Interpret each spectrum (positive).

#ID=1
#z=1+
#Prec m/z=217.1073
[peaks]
173.0813 ... 1000 "C8H13O4+ (loss of C2H4O)", 155.0706 ... 846 "C8H11O3+ (loss of C2H6O2)", 217.1072 ... 834 "precursor", 111.0446 ... 575 "C6H7O2+ (loss of C4H10O3)", 111.1174 ... 274 "C8H15+ (loss of C2H2O5)"
69.0707 ... 210 "C5H9+ (loss of C5H8O5)", 89.0604 ... 207 "C4H9O2+ (loss of C6H8O3)", 199.0969 ... 120 "C10H15O4+ (loss of H2O)", 129.0551 ... 119 "C6H9O3+ (loss of C4H8O2)", 101.0603 ... 109 "C5H9O2+ (loss of C5H8O3)"
84.0815 ... 90, 83.0499 ... 80 "C5H7O+ (loss of C5H10O4)", 70.0660 ... 57, 72.0816 ... 57, 55.0551 ... 52 "C4H7+ (loss of C6H10O5)"
$$$$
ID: Ion C10H17O5+, likely [M+H]+ of C10H16O5; structure open. Estimated probability 0.80. Eluted at 483 s.
Ranked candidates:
  Lactone G (AA-DEG), O=C1CCCCC(=O)OCCOCCO1 as [M+H]+, p=38%
  bis(2-hydroxyethyl) hexanedioate, O=C(CCCCC(=O)OCCO)OCCO as [M+H-H2O]+, p=8%
  not listed, p=54%

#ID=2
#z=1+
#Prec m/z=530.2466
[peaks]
245.1133 ... 1000 "C10H17N2O5+", 360.1405 ... 257 "C14H22N3O8+ (loss of C8H14N2O2)", 143.1181 ... 200 "C7H15N2O+", 86.0970 ... 182 "C5H12N+", 227.1028 ... 182 "C10H15N2O4+"
171.1130 ... 174 "C8H15N2O2+", 166.0614 ... 136 "C7H8N3O2+", 199.1081 ... 97 "C9H15N2O3+", 185.0924 ... 79 "C8H13N2O3+", 213.0873 ... 78 "C9H13N2O4+"
116.0710 ... 77 "C5H10NO2+", 129.1026 ... 76 "C6H13N2O+", 217.1186 ... 60 "C9H17N2O4+", 228.1343 ... 48 "C10H18N3O3+", 84.0815 ... 46 "C5H10N+"
286.1399 ... 45 "C12H20N3O5+", 314.1333 ... 42, 148.0606 ... 41 "C5H10NO4+"
$$$$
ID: Ion C22H36N5O10+, likely [M+H]+ of C22H35N5O10; structure open. Estimated probability 0.97. Eluted at 484 s.

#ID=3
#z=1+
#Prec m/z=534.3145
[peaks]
215.1391 ... 1000 "C10H19N2O3+", 187.1442 ... 883 "C9H19N2O2+", 201.1235 ... 416 "C9H17N2O3+", 173.1287 ... 167 "C8H17N2O2+", 221.1133 ... 166 "C8H17N2O5+"
284.1607 ... 160 "C13H22N3O4+", 185.0924 ... 110 "C8H13N2O3+", 203.1028 ... 107 "C8H15N2O4+", 314.2078 ... 101 "C15H28N3O4+", 86.0970 ... 85 "C5H12N+"
302.1714 ... 83 "C13H24N3O5+", 74.0606 ... 60 "C3H8NO+", 120.0658 ... 49 "C4H10NO3+", 159.0765 ... 44 "C6H11N2O3+", 288.1194 ... 44 "C11H18N3O6+"
101.0714 ... 40 "C4H9N2O+"
$$$$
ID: Ion C23H44N5O9+, likely [M+H]+ of C23H43N5O9; structure open. Estimated probability 0.97. Eluted at 485 s.

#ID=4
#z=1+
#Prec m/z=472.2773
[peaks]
86.0970 ... 1000 "C5H12N+", 116.0710 ... 957 "C5H10NO2+", 201.1238 ... 795 "C9H17N2O3+", 173.0924 ... 595 "C7H13N2O3+", 72.0815 ... 551 "C4H10N+"
173.1287 ... 496 "C8H17N2O2+", 70.0659 ... 448 "C4H8N+", 228.1345 ... 260 "C10H18N3O3+", 227.1027 ... 244 "C10H15N2O4+", 129.1025 ... 237 "C6H13N2O+"
200.1398 ... 224 "C9H18N3O2+", 272.1608 ... 199 "C12H22N3O4+", 84.0814 ... 183 "C5H10N+", 102.0555 ... 153 "C4H8NO2+", 136.0760 ... 145 "C8H10NO+"
110.0718 ... 138 "C5H8N3+", 84.0451 ... 127 "C4H6NO+", 74.0608 ... 113 "C3H8NO+", 187.1081 ... 99 "C8H15N2O3+", 156.0770 ... 95 "C6H10N3O2+"
101.0715 ... 94 "C4H9N2O+", 120.0811 ... 93 "C8H10N+", 211.1079 ... 78 "C10H15N2O3+", 183.1132 ... 75 "C9H15N2O2+", 143.1180 ... 72 "C7H15N2O+"
147.1131 ... 71 "C6H15N2O2+", 88.0399 ... 70 "C3H6NO2+", 258.1450 ... 69 "C11H20N3O4+"
$$$$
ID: Ion C21H38N5O7+, likely [M+H]+ of C21H37N5O7; structure open. Estimated probability 0.94. Eluted at 492 s.
Ranked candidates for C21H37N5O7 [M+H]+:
  CC(C)CC(NC(=O)C(N)CO)C(=O)NC(C(=O)NCC(=O)N1CCCC1C(=O)O)C(C)C (in silico), p=12%
  not listed, p=88%

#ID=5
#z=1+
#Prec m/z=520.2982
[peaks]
201.1235 ... 1000 "C9H17N2O3+", 173.1286 ... 646 "C8H17N2O2+", 72.0815 ... 375 "C4H10N+", 120.0659 ... 154 "C4H10NO3+", 221.1131 ... 149
86.0970 ... 139 "C5H12N+", 104.1074 ... 128 "C5H14NO+", 203.1028 ... 121 "C8H15N2O4+", 120.0808 ... 117 "C8H10N+", 129.1025 ... 113 "C6H13N2O+"
284.1608 ... 108 "C13H22N3O4+", 74.0607 ... 102 "C3H8NO+", 185.0923 ... 101 "C8H13N2O3+", 84.0814 ... 96 "C5H10N+", 300.1921 ... 88 "C14H26N3O4+"
102.0554 ... 82 "C4H8NO2+", 147.0765 ... 70 "C5H11N2O3+", 302.1714 ... 70 "C13H24N3O5+", 84.0450 ... 68 "C4H6NO+", 328.1160 ... 58
294.1452 ... 54, 130.0501 ... 49 "C5H8NO3+"
$$$$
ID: Ion C22H42N5O9+, likely [M+H]+ of C22H41N5O9; structure open. Estimated probability 0.96. Eluted at 493 s.

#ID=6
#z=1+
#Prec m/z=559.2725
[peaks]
217.1183 ... 1000, 70.0658 ... 647 "C4H8N+", 86.0970 ... 477 "C5H12N+", 230.0770 ... 438 "C6H10N6O4+•", 202.0824 ... 159 "C7H12N3O4+"
343.1614 ... 110, 284.1243 ... 106, 184.0719 ... 73 "C7H10N3O3+", 326.1348 ... 69, 308.1244 ... 63
199.1080 ... 53 "C9H15N2O3+"
$$$$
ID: Ion C23H39N6O10+, likely [M+H]+ of C23H38N6O10; structure open. Class: Polypeptides. Estimated probability 0.99. Eluted at 494 s.

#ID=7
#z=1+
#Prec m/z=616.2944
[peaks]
217.1183 ... 1000 "C9H17N2O4+", 287.0987 ... 681, 70.0659 ... 650 "C4H8N+", 172.0718 ... 401 "C6H10N3O3+", 86.0970 ... 208 "C5H12N+"
270.0724 ... 201 "C10H12N3O6+", 269.0886 ... 116, 252.0618 ... 85 "C10H10N3O5+", 199.1080 ... 78 "C9H15N2O3+", 201.1238 ... 60 "C9H17N2O3+"
155.0452 ... 60 "C6H7N2O3+", 355.1617 ... 57, 337.1513 ... 49, 198.0878 ... 46 "C8H12N3O3+", 215.1146 ... 46 "C8H15N4O3+"
230.0774 ... 40 "C8H12N3O5+"
$$$$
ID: Ion C25H42N7O11+, likely [M+H]+ of C25H41N7O11; structure open. Estimated probability 0.94. Eluted at 498 s.

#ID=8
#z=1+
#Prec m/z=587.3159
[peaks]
171.1128 ... 1000 "C8H15N2O2+", 143.1179 ... 926 "C7H15N2O+", 186.0874 ... 691 "C7H12N3O3+", 232.1291 ... 548, 86.0969 ... 404 "C5H12N+"
245.1608 ... 396, 215.1022 ... 259 "C7H13N5O3+•", 301.1143 ... 232, 101.0714 ... 226 "C4H9N2O+", 283.1040 ... 224
436.1830 ... 224, 408.1880 ... 195, 342.1764 ... 186, 228.1343 ... 183, 300.1304 ... 168
243.1090 ... 149, 169.0608 ... 137 "C7H9N2O3+", 84.0449 ... 133 "C4H6NO+", 400.1827 ... 128, 245.1138 ... 123 "C10H17N2O5+"
129.0660 ... 122 "C5H9N2O2+", 87.0558 ... 120 "C3H7N2O+", 284.0877 ... 114, 226.0823 ... 113 "C9H12N3O4+", 351.1664 ... 111
382.1719 ... 107, 223.1078 ... 106 "C11H15N2O3+", 280.1293 ... 106
$$$$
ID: Ion C24H43N8O9+, likely [M+H]+ of C24H42N8O9; structure open. Class: Carboxylic acids and derivatives. Estimated probability 0.92. Eluted at 498 s.

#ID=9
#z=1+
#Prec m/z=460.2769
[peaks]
72.0815 ... 1000 "C4H10N+", 171.1129 ... 709 "C8H15N2O2+", 143.1180 ... 548 "C7H15N2O+", 201.1235 ... 490 "C9H17N2O3+", 86.0970 ... 441 "C5H12N+"
191.1028 ... 411 "C7H15N2O4+", 136.0758 ... 251 "C8H10NO+", 173.1286 ... 157 "C8H17N2O2+", 74.0607 ... 144 "C3H8NO+", 70.0659 ... 133 "C4H8N+"
270.1815 ... 131 "C13H24N3O3+ (loss of C7H14N2O4)", 225.1598 ... 124 "C12H21N2O2+", 129.1024 ... 122 "C6H13N2O+", 272.1607 ... 114 "C12H22N3O4+ (loss of C8H16N2O3)", 272.1245 ... 113 "C11H18N3O5+ (loss of C9H20N2O2)"
84.0814 ... 73 "C5H10N+", 116.0709 ... 65 "C5H10NO2+", 251.1026 ... 64, 233.0922 ... 60 "C12H13N2O3+", 173.0923 ... 59 "C7H13N2O3+"
120.0810 ... 54 "C8H10N+", 187.1441 ... 53 "C9H19N2O2+", 339.2021 ... 51, 183.1131 ... 49 "C9H15N2O2+", 110.0716 ... 49 "C5H8N3+"
215.1027 ... 47 "C9H15N2O4+", 290.1721 ... 46 "C12H24N3O5+ (loss of C8H14N2O2)", 84.0450 ... 44 "C4H6NO+"
$$$$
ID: Ion C20H38N5O7+, likely [M+H]+ of C20H37N5O7; structure open. Estimated probability 0.98. Eluted at 503 s.

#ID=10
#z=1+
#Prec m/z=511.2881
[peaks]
223.1554 ... 1000, 110.0717 ... 784 "C5H8N3+", 251.1504 ... 551, 101.0714 ... 233 "C4H9N2O+", 213.1237 ... 233 "C10H17N2O3+"
86.0970 ... 222 "C5H12N+", 362.1826 ... 191 "C17H24N5O4+ (loss of C6H15NO3)", 217.0823 ... 147 "C8H13N2O5+", 84.0450 ... 141 "C4H6NO+", 245.0770 ... 124 "C9H13N2O6+"
72.0815 ... 124 "C4H10N+", 243.1341 ... 121 "C11H19N2O4+", 138.0663 ... 119 "C6H8N3O+", 116.0709 ... 119 "C5H10NO2+", 178.1342 ... 118 "C10H16N3+"
136.0759 ... 107 "C8H10NO+", 120.0811 ... 71 "C8H10N+", 511.2910 ... 68 "precursor", 182.0812 ... 65 "C9H12NO3+", 215.1398 ... 64 "C10H19N2O3+"
171.1495 ... 64 "C9H19N2O+", 201.0698 ... 63 "C16H9+", 84.0814 ... 62 "C5H10N+", 129.1025 ... 61 "C6H13N2O+", 173.1287 ... 61 "C8H17N2O2+"
322.1514 ... 55 "C14H20N5O4+ (loss of C9H19NO3)", 214.1268 ... 54, 102.0554 ... 53 "C4H8NO2+"
$$$$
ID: Ion C23H39N6O7+, likely [M+H]+ of C23H38N6O7; structure open. Class: Polypeptides. Estimated probability 0.98. Eluted at 504 s.

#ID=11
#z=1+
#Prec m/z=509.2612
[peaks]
171.1492 ... 1000 "C9H19N2O+", 293.1131 ... 978 "C14H17N2O5+", 199.1442 ... 591 "C10H19N2O2+", 72.0814 ... 577 "C4H10N+", 247.1077 ... 499 "C13H15N2O3+"
182.0813 ... 366 "C9H12NO3+", 229.1183 ... 169 "C10H17N2O4+", 86.0970 ... 133 "C5H12N+", 136.0757 ... 131 "C8H10NO+", 201.1234 ... 104 "C9H17N2O3+"
110.0716 ... 91 "C5H8N3+", 84.0449 ... 84 "C4H6NO+", 213.1235 ... 81 "C10H17N2O3+", 102.0553 ... 73 "C4H8NO2+", 116.0709 ... 72 "C5H10NO2+"
84.0813 ... 69 "C5H10N+", 101.0713 ... 63 "C4H9N2O+", 201.0696 ... 60, 120.0810 ... 58 "C8H10N+", 275.1029 ... 54 "C14H15N2O4+"
129.1024 ... 49 "C6H13N2O+", 217.0818 ... 43 "C8H13N2O5+", 165.0548 ... 40 "C9H9O3+"
$$$$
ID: Ion C24H37N4O8+, likely [M+H]+ of C24H36N4O8; structure open. Estimated probability 1.00. Eluted at 505 s.
Ranked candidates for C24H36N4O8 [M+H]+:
  CC(C)C(N)C(=O)NC(C(=O)NC(CCC(=O)O)C(=O)NC(Cc1ccc(O)cc1)C(=O)O)C(C)C (in silico), p=12%
  not listed, p=88%

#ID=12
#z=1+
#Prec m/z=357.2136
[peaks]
86.0970 ... 1000 "C5H12N+", 200.1397 ... 164 "C9H18N3O2+ (loss of C7H11NO3)", 70.0659 ... 161 "C4H8N+", 129.1025 ... 143 "C6H13N2O+", 227.1028 ... 113 "C10H15N2O4+ (loss of C6H14N2O)"
84.0814 ... 110 "C5H10N+", 199.1809 ... 100 "C11H23N2O+ (loss of C5H6N2O4)", 147.1130 ... 93 "C6H15N2O2+", 204.1347 ... 89 "C8H18N3O3+ (loss of C8H11NO2)", 138.0552 ... 72 "C7H8NO2+"
260.1973 ... 66 "C12H26N3O3+ (loss of C4H3NO2)", 116.0710 ... 66 "C5H10NO2+", 183.1132 ... 65 "C9H15N2O2+ (loss of C7H14N2O3)", 72.0816 ... 60 "C4H10N+", 155.1180 ... 56 "C8H15N2O+"
285.1564 ... 51 "C12H21N4O4+ (loss of C4H8O)", 126.0553 ... 50 "C6H8NO2+", 130.0865 ... 49 "C6H12NO2+", 141.1024 ... 49 "C7H13N2O+", 172.0718 ... 42 "C6H10N3O3+ (loss of C10H19NO2)"
$$$$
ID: Ion C16H29N4O5+, likely [M+H]+ of C16H28N4O5; structure open. Estimated probability 0.88. Eluted at 506 s.

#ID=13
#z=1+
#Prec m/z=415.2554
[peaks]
86.0970 ... 1000 "C5H12N+", 201.1236 ... 767 "C9H17N2O3+", 116.0709 ... 640 "C5H10NO2+", 72.0815 ... 525 "C4H10N+", 173.1287 ... 405 "C8H17N2O2+"
70.0659 ... 393 "C4H8N+", 129.1025 ... 279 "C6H13N2O+", 215.1393 ... 243 "C10H19N2O3+", 88.0399 ... 188 "C3H6NO2+", 84.0814 ... 177 "C5H10N+"
187.1079 ... 173 "C8H15N2O3+", 187.0718 ... 171 "C7H11N2O4+", 87.0559 ... 118 "C3H7N2O+", 185.0561 ... 113 "C7H9N2O4+", 110.0717 ... 108 "C5H8N3+"
159.0768 ... 92 "C6H11N2O3+", 120.0811 ... 85 "C8H10N+", 84.0450 ... 82 "C4H6NO+", 385.2562 ... 70, 74.0608 ... 67 "C3H8NO+"
102.0554 ... 66 "C4H8NO2+", 136.0760 ... 65 "C8H10NO+", 272.1727 ... 61, 143.1181 ... 56 "C7H15N2O+", 118.0866 ... 54 "C5H12NO2+"
147.1130 ... 50 "C6H15N2O2+", 130.0865 ... 50 "C6H12NO2+", 203.0667 ... 49 "C7H11N2O5+"
$$$$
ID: Ion C19H35N4O6+, likely [M+H]+ of C19H34N4O6; structure open. Estimated probability 0.98. Eluted at 506 s.

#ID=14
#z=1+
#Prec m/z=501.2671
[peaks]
255.1089 ... 1000, 340.1983 ... 759, 273.1197 ... 628 "C10H17N4O5+", 86.0970 ... 559 "C5H12N+", 358.2087 ... 489 "C15H28N5O5+ (loss of C6H9NO3)"
368.1931 ... 368 "C16H26N5O5+ (loss of C5H11NO3)", 70.0659 ... 342 "C4H8N+", 116.0709 ... 306 "C5H10NO2+", 72.0815 ... 215 "C4H10N+", 284.1609 ... 180 "C13H22N3O4+"
203.1030 ... 155 "C8H15N2O4+", 143.1181 ... 149 "C7H15N2O+", 229.0935 ... 143, 156.0769 ... 143 "C6H10N3O2+", 87.0559 ... 140 "C3H7N2O+"
216.0981 ... 135 "C8H14N3O4+", 199.1444 ... 129 "C10H19N2O2+", 227.1137 ... 120, 110.0717 ... 120 "C5H8N3+", 198.0877 ... 116 "C8H12N3O3+"
341.1814 ... 114, 183.1132 ... 112 "C9H15N2O2+", 323.1718 ... 110, 159.0767 ... 110 "C6H11N2O3+", 386.2037 ... 106 "C16H28N5O6+ (loss of C5H9NO2)"
141.0660 ... 101 "C6H9N2O2+", 129.1025 ... 90 "C6H13N2O+", 171.1130 ... 88 "C8H15N2O2+"
$$$$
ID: Ion C21H37N6O8+, likely [M+H]+ of C21H36N6O8; structure open. Class: Polypeptides. Estimated probability 0.94. Eluted at 507 s.

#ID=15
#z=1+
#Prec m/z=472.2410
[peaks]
70.0659 ... 1000 "C4H8N+", 302.1349 ... 962 "C12H20N3O6+ (loss of C8H14N2O2)", 213.0872 ... 669 "C9H13N2O4+", 86.0970 ... 479 "C5H12N+", 72.0815 ... 190 "C4H10N+"
185.0924 ... 179 "C8H13N2O3+", 143.1181 ... 175 "C7H15N2O+", 201.1238 ... 158 "C9H17N2O3+", 244.0929 ... 134 "C9H14N3O5+", 116.0710 ... 132 "C5H10NO2+"
205.0823 ... 114 "C7H13N2O5+", 129.1025 ... 100 "C6H13N2O+", 101.0714 ... 99 "C4H9N2O+", 136.0759 ... 92 "C8H10NO+", 84.0814 ... 85 "C5H10N+"
84.0451 ... 66 "C4H6NO+", 229.1544 ... 60, 110.0717 ... 59 "C5H8N3+", 284.1247 ... 57 "C12H18N3O5+ (loss of C8H16N2O3)", 166.0616 ... 50 "C7H8N3O2+"
216.0982 ... 45 "C8H14N3O4+", 217.1186 ... 44 "C9H17N2O4+", 357.1774 ... 43 "C15H25N4O6+ (loss of C5H9NO2)", 226.0828 ... 43 "C9H12N3O4+", 229.1187 ... 43 "C10H17N2O4+"
227.1026 ... 43, 171.1129 ... 42 "C8H15N2O2+", 185.1651 ... 41 "C10H21N2O+"
$$$$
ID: Ion C20H34N5O8+, likely [M+H]+ of C20H33N5O8; structure open. Estimated probability 0.99. Eluted at 507 s.

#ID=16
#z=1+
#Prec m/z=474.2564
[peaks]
86.0969 ... 1000 "C5H12N+", 72.0815 ... 894 "C4H10N+", 157.0972 ... 878 "C7H13N2O2+", 102.0553 ... 698 "C4H8NO2+", 187.0715 ... 660 "C7H11N2O4+"
189.1235 ... 615 "C8H17N2O3+", 129.1024 ... 597 "C6H13N2O+", 136.0758 ... 563 "C8H10NO+", 132.1020 ... 486 "C6H14NO2+", 244.0928 ... 410 "C9H14N3O5+"
70.0658 ... 319 "C4H8N+", 143.1180 ... 315 "C7H15N2O+", 357.1770 ... 281 "C15H25N4O6+ (loss of C5H11NO2)", 84.0814 ... 272 "C5H10N+", 182.0814 ... 260 "C9H12NO3+"
265.1185 ... 245 "C13H17N2O4+", 286.1400 ... 220 "C12H20N3O5+ (loss of C8H16N2O3)", 247.1078 ... 206, 84.0450 ... 197 "C4H6NO+", 254.1500 ... 189 "C12H20N3O3+"
165.0547 ... 170 "C9H9O3+", 300.1557 ... 168 "C13H22N3O5+ (loss of C7H14N2O3)", 159.0767 ... 166 "C6H11N2O3+", 171.1128 ... 151 "C8H15N2O2+", 116.0709 ... 121 "C5H10NO2+"
185.0560 ... 119 "C7H9N2O4+", 88.0398 ... 118 "C3H6NO2+", 343.1613 ... 116 "C14H23N4O6+ (loss of C6H13NO2)"
$$$$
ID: Ion C20H36N5O8+, likely [M+H]+ of C20H35N5O8; structure open. Estimated probability 1.00. Eluted at 507 s.

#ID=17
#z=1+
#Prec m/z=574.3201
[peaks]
344.1568 ... 1000 "C13H22N5O6+", 86.0970 ... 909 "C5H12N+", 159.0767 ... 699 "C6H11N2O3+", 233.1246 ... 650 "C8H17N4O4+", 186.0876 ... 496 "C7H12N3O3+"
101.0714 ... 350 "C4H9N2O+", 216.0980 ... 331 "C8H14N3O4+", 243.1094 ... 305, 213.1237 ... 296 "C10H17N2O3+", 398.2038 ... 265 "C17H28N5O6+ (loss of C7H16N2O3)"
200.1397 ... 259 "C9H18N3O2+", 129.1025 ... 253 "C6H13N2O+", 84.0814 ... 242 "C5H10N+", 84.0450 ... 239 "C4H6NO+", 228.1344 ... 237 "C10H18N3O3+"
110.0717 ... 234 "C5H8N3+", 185.1651 ... 231 "C10H21N2O+", 201.1237 ... 226 "C9H17N2O3+", 443.2270 ... 203 "C18H31N6O7+ (loss of C6H13NO2)", 120.0811 ... 181 "C8H10N+"
183.1132 ... 171 "C9H15N2O2+", 415.2312 ... 170 "C17H31N6O6+ (loss of C7H13NO3)", 240.1345 ... 161 "C11H18N3O3+", 285.1571 ... 154, 310.1764 ... 153
326.1460 ... 152, 316.1619 ... 152, 136.0759 ... 143 "C8H10NO+"
$$$$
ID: Ion C24H44N7O9+, likely [M+H]+ of C24H43N7O9; structure open. Estimated probability 0.98. Eluted at 509 s.

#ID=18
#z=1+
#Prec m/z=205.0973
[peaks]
188.0709 ... 1000 "C11H10NO2+ (loss of NH3)", 146.0602 ... 685 "C9H8NO+ (loss of C2H5NO)", 144.0811 ... 105 "C10H10N+ (loss of CH3NO2)", 159.0919 ... 85 "C10H11N2+ (loss of CH2O2)", 118.0656 ... 51 "C8H8N+ (loss of C3H5NO2)"
$$$$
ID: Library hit: Tryptophan; C11H12N2O2; [M+H]+; NC(Cc1c[nH]c2ccccc12)C(=O)O. The isomer O=C(O)CNCc1c[nH]c2ccccc12 fits about as well. Eluted at 513 s.

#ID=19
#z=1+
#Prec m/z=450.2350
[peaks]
101.0713 ... 1000 "C4H9N2O+", 72.0815 ... 510 "C4H10N+", 186.0874 ... 476 "C7H12N3O3+", 277.1182 ... 387, 276.1344 ... 361 "C14H18N3O3+ (loss of C7H14N2O3)"
157.0972 ... 250 "C7H13N2O2+", 84.0449 ... 227 "C4H6NO+", 174.1238 ... 171 "C7H16N3O2+", 169.0608 ... 147 "C7H9N2O3+", 231.1129 ... 136 "C13H15N2O2+"
334.1400 ... 136 "C16H20N3O5+ (loss of C5H12N2O)", 166.0863 ... 132 "C9H12NO2+", 285.1559 ... 130 "C12H21N4O4+ (loss of C9H11NO2)", 75.0559 ... 94 "C2H7N2O+", 129.1024 ... 89 "C6H13N2O+"
86.0970 ... 87 "C5H12N+", 120.0810 ... 75 "C8H10N+", 70.0659 ... 65 "C4H8N+", 257.1610 ... 62 "C11H21N4O3+ (loss of C10H11NO3)", 129.0661 ... 50 "C5H9N2O2+"
294.1447 ... 43 "C14H20N3O4+ (loss of C7H12N2O2)"
$$$$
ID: Ion C21H32N5O6+, likely [M+H]+ of C21H31N5O6; structure open. Estimated probability 0.99. Eluted at 513 s.
Ranked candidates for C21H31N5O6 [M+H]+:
  CC(C)C(N)C(=O)NCC(=O)NC(CCC(N)=O)C(=O)NC(Cc1ccccc1)C(=O)O (in silico), p=22%
  not listed, p=78%

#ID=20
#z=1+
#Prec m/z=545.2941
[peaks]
86.0969 ... 1000 "C5H12N+", 315.1301 ... 435 "C12H19N4O6+", 101.0714 ... 389 "C4H9N2O+", 186.0877 ... 382 "C7H12N3O3+", 297.1199 ... 352
200.1395 ... 313 "C9H18N3O2+", 228.1343 ... 293, 129.1024 ... 276 "C6H13N2O+", 143.1180 ... 270 "C7H15N2O+", 171.1128 ... 250 "C8H15N2O2+"
84.0449 ... 244 "C4H6NO+", 229.1182 ... 228, 201.1236 ... 221 "C9H17N2O3+", 116.0709 ... 207 "C5H10NO2+", 84.0813 ... 203 "C5H10N+"
102.0553 ... 202 "C4H8NO2+", 357.1764 ... 186, 183.1131 ... 181 "C9H15N2O2+", 110.0716 ... 175 "C5H8N3+", 215.1391 ... 172 "C10H19N2O3+"
120.0810 ... 170 "C8H10N+", 244.0926 ... 163, 169.0607 ... 163 "C7H9N2O3+", 129.0660 ... 161 "C5H9N2O2+", 187.0717 ... 157 "C7H11N2O4+"
185.1651 ... 146 "C10H21N2O+", 197.1287 ... 143 "C10H17N2O2+", 87.0558 ... 132 "C3H7N2O+"
$$$$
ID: Composition C23H41N6O9+; not identified further. Another ion of the same compound would help confirm this. Estimated probability 0.90. Eluted at 514 s.

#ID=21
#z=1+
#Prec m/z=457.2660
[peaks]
86.0970 ... 1000 "C5H12N+", 199.1807 ... 475 "C11H23N2O+", 231.0975 ... 475 "C9H15N2O5+", 116.0709 ... 326 "C5H10NO2+", 70.0659 ... 176 "C4H8N+"
213.0872 ... 156 "C9H13N2O4+", 72.0815 ... 135 "C4H10N+", 227.1756 ... 132 "C12H23N2O2+", 215.1393 ... 131 "C10H19N2O3+", 196.0608 ... 100 "C9H10NO4+"
342.2028 ... 73 "C16H28N3O5+ (loss of C5H9NO2)", 171.0766 ... 59 "C7H11N2O3+", 84.0814 ... 56 "C5H10N+", 129.1025 ... 55 "C6H13N2O+"
$$$$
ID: Ion C21H37N4O7+, likely [M+H]+ of C21H36N4O7; structure open. Estimated probability 0.98. Eluted at 515 s.

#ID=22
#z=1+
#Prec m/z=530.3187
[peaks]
211.1440 ... 1000, 183.1492 ... 757 "C10H19N2O+", 70.0658 ... 524 "C4H8N+", 86.0969 ... 172 "C5H12N+", 201.1234 ... 156 "C9H17N2O3+"
72.0814 ... 119 "C4H10N+", 310.2126 ... 97 "C16H28N3O3+", 221.1131 ... 80, 173.1285 ... 75 "C8H17N2O2+", 185.0921 ... 50 "C8H13N2O3+"
203.1028 ... 45 "C8H15N2O4+", 284.1606 ... 41 "C13H22N3O4+"
$$$$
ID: Ion C24H44N5O8+, likely [M+H]+ of C24H43N5O8; structure open. Estimated probability 0.99. Eluted at 518 s.

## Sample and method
Organism: Mus musculus
Acquired on: Q-Exactive
Study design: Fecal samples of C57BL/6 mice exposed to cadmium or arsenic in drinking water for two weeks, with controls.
Run details: method: nanoLC Q-Exactive positive DDA; material: feces; strain: C57BL/6; medium: drinking water; time: 2 weeks exposure
Project: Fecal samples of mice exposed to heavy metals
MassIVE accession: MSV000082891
